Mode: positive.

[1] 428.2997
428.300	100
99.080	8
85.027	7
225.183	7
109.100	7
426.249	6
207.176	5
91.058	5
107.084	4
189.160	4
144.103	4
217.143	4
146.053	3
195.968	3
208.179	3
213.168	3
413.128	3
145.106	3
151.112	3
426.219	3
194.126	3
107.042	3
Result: CAR 16:2;O2, C23H41NO6, [M+H]+; acylcarnitine by its class-specific fragments. Eluted at 4.1 min.
Peaks: 428.300: precursor; 225.183: C14H25O2+; 217.143: C11H21O4+; 207.176: C14H23O+; 151.112: C10H15O+; 144.103: C7H14NO2+; 109.100: C8H13+; 107.084: C8H11+; 99.080: C6H11O+; 85.027: C4H5O2+

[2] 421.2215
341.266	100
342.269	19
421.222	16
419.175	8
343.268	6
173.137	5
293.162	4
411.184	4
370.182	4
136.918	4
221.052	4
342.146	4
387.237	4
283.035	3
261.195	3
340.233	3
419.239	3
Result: Ion C18H38NaO7S+, likely [M+Na]+ of C18H38O7S; structure open. Eluted at 6.2 min.
Chance of each structure for C18H38O7S [M+Na]+: 2-[2-(2-dodecoxyethoxy)ethoxy]ethyl hydrogen sulfate, CCCCCCCCCCCCOCCOCCOCCOS(=O)(=O)O 51%; not listed 49%
Peaks: 421.222: precursor; 341.266: C18H38NaO4+ (loss of SO3); 293.162: C13H25O7+; 173.137: C10H21S+

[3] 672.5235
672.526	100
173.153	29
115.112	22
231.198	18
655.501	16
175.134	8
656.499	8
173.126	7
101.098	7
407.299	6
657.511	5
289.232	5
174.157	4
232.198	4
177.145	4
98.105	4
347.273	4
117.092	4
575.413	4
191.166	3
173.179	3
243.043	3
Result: Composition C34H74NO11+; not identified further. This ion alone may not settle the call. Eluted at 6.8 min.
Peaks: 672.526: precursor; 656.499: C33H70NO11+ (loss of CH4); 655.501: C34H71O11+ (loss of NH3); 347.273: C26H35+; 175.134: C9H19O3+; 173.153: C10H21O2+; 117.092: C6H13O2+; 115.112: C7H15O+; 101.098: C6H13O+

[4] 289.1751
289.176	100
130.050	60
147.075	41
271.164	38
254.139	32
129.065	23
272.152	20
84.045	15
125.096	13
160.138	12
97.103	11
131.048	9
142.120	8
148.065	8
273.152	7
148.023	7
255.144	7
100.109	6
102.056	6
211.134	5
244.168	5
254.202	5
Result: Ion C13H25N2O5+, likely [M+H]+ of C13H24N2O5; structure open. Eluted at 2.8 min.
Chance of each structure for C13H24N2O5 [M+H]+: 5-amino-2-(3-hydroxyoctanoylamino)-5-oxopentanoic acid, CCCCCC(O)CC(=O)NC(CCC(N)=O)C(=O)O (in silico) 18%; CCCCC(C)(O)CC(=O)NC(CCC(N)=O)C(=O)O 6%; not listed 76%
Peaks: 289.176: precursor; 272.152: C13H22NO5+ (loss of NH3); 271.164: C13H23N2O4+ (loss of H2O); 254.139: C13H20NO4+ (loss of H2O + NH3); 211.134: C12H19O3+ (loss of CH6N2O2); 148.023: C4H6NO5+; 147.075: C5H11N2O3+; 131.048: C9H7O+; 130.050: C5H8NO3+; 129.065: C5H9N2O2+; 125.096: C8H13O+; 102.056: C4H8NO2+; 97.103: C7H13+; 84.045: C4H6NO+

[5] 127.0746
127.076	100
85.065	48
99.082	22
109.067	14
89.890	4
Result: Ion C7H11O2+, likely [M+H]+ of C7H10O2; structure open. Eluted at 2.5 min.
Chance of each structure for C7H10O2 [M+H]+: CC1CC(C)C(=O)C1=O 22%; 2-methyl-3,6-dihydro-2H-oxepin-7-one, CC1CC=CCC(=O)O1 11%; (1-ethenylcyclopropyl) acetate, C=CC1(OC(C)=O)CC1 8%; not listed 59%
Peaks: 127.076: precursor; 99.082: C6H11O+ (loss of CO); 85.065: C5H9O+ (loss of C2H2O)

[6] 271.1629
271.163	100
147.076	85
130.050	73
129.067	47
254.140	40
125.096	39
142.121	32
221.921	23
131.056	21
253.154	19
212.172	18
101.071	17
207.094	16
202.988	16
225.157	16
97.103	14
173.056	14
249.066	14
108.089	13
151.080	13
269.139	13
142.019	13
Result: Composition C13H23N2O4+; not identified further. Eluted at 3.1 min.
Peaks: 271.163: precursor; 254.140: C13H20NO4+ (loss of NH3); 253.154: C13H21N2O3+ (loss of H2O); 225.157: C12H21N2O2+ (loss of CH2O2); 173.056: C6H9N2O4+ (loss of C7H14); 147.076: C5H11N2O3+; 142.121: C8H16NO+; 130.050: C5H8NO3+; 129.067: C5H9N2O2+; 125.096: C8H13O+; 101.071: C4H9N2O+; 97.103: C7H13+

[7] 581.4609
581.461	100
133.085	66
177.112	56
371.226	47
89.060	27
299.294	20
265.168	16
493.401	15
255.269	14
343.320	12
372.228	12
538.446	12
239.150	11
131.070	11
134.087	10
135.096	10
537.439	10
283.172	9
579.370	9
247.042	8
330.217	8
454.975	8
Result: Ion C31H65O9+, likely [M+H]+ of C31H64O9; structure open. Likely class: Organooxygen compounds. Eluted at 7.6 min.
Chance of each structure for C31H64O9 [M+H]+: CCCCCCCCCCCCCCCOCCOCCOCCOCCOCCOCCOCCOCCO 28%; not listed 72%
Peaks: 581.461: precursor; 537.439: C29H61O8+ (loss of C2H4O); 371.226: C16H35O9+; 343.320: C21H43O3+; 299.294: C19H39O2+; 255.269: C17H35O+; 239.150: C10H23O6+; 131.070: C6H11O3+

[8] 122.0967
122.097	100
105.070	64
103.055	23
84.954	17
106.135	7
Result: Composition C8H12N+; not identified further. Eluted at 0.9 min.
Peaks: 122.097: precursor; 105.070: C8H9+ (loss of NH3)

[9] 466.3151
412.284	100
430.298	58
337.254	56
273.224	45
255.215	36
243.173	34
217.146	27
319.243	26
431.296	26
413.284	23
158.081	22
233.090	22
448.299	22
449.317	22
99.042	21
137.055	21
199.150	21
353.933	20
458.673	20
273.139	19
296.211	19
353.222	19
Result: Composition C26H44NO6+; not identified further. Eluted at 4.3 min.
Peaks: 430.298: C26H40NO4+ (loss of 2 H2O); 412.284: C26H38NO3+ (loss of 3 H2O); 337.254: C24H33O+; 319.243: C24H31+; 273.224: C19H29O+; 243.173: C17H23O+; 199.150: C15H19+; 158.081: C7H12NO3+

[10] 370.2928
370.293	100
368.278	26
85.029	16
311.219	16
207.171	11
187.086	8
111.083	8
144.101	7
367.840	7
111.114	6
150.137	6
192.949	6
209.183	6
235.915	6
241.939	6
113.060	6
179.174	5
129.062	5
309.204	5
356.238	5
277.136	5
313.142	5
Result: Lipid: CAR 14:1 (C21H39NO4, [M+H]+). Double-bond position and branching are not determined. Eluted at 5.2 min.
Peaks: 370.293: precursor; 311.219: C18H31O4+ (loss of C3H9N); 144.101: C7H14NO2+; 113.060: C6H9O2+; 85.029: C4H5O2+

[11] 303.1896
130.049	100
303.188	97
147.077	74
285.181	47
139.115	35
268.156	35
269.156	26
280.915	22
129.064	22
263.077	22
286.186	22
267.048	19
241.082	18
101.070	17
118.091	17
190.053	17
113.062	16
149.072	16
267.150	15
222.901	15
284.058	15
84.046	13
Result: Ion C14H27N2O5+, likely [M+H]+ of C14H26N2O5; structure open. Eluted at 3.2 min.
Chance of each structure for C14H26N2O5 [M+H]+: CCCCCC(C)(O)CC(=O)NC(CCC(N)=O)C(=O)O 8%; 3-hydroxynonanoyl glutamine, CCCCCCC(O)CC(=O)NC(CCC(N)=O)C(=O)O (in silico) 5%; not listed 87%
Peaks: 303.188: precursor; 285.181: C14H25N2O4+ (loss of H2O); 268.156: C14H22NO4+ (loss of H2O + NH3); 149.072: C8H9N2O+; 147.077: C5H11N2O3+; 130.049: C5H8NO3+; 129.064: C5H9N2O2+; 101.070: C4H9N2O+; 84.046: C4H6NO+

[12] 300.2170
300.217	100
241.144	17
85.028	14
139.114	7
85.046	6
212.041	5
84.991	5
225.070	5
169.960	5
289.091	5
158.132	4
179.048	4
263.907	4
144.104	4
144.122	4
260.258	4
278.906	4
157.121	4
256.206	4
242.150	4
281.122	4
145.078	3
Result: Level 3: CAR 9:1 | C16H29NO4 | [M+H]+. Double-bond position and branching are not determined. Eluted at 3.8 min.
Peaks: 300.217: precursor; 241.144: C13H21O4+ (loss of C3H9N); 157.121: C9H17O2+; 144.104: C7H14NO2+; 139.114: C9H15O+; 85.028: C4H5O2+; 84.991: C3HO3+

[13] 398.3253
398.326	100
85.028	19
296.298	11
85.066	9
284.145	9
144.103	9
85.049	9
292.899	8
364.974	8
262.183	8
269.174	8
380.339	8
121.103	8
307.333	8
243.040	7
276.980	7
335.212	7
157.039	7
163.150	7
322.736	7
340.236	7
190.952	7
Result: Lipid: CAR 16:1 (C23H43NO4, [M+H]+). Eluted at 5.8 min.
Peaks: 398.326: precursor; 307.333: C22H43+ (loss of CHNO4); 296.298: C19H38NO+; 269.174: C15H25O4+; 144.103: C7H14NO2+; 121.103: C9H13+; 85.066: C5H9O+; 85.028: C4H5O2+

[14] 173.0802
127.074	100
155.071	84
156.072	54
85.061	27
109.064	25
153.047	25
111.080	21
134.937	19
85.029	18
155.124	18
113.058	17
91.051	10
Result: Ion C8H13O4+, likely [M+H]+ of C8H12O4; structure open. Eluted at 2.6 min.
Peaks: 155.071: C8H11O3+ (loss of H2O); 127.074: C7H11O2+ (loss of CH2O2); 113.058: C6H9O2+ (loss of C2H4O2); 111.080: C7H11O+ (loss of CH2O3); 109.064: C7H9O+ (loss of CH2O2 + H2O); 85.029: C4H5O2+ (loss of C4H8O2)

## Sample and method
Organism or sample type: Homo sapiens
Mass spectrometer: maXis
Clinical group: healthy
Material: skin swab, armpit
Method: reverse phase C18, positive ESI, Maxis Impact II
Time: Week 6
Study: Lululemon clothes study
Tags: clothes, beauty
MassIVE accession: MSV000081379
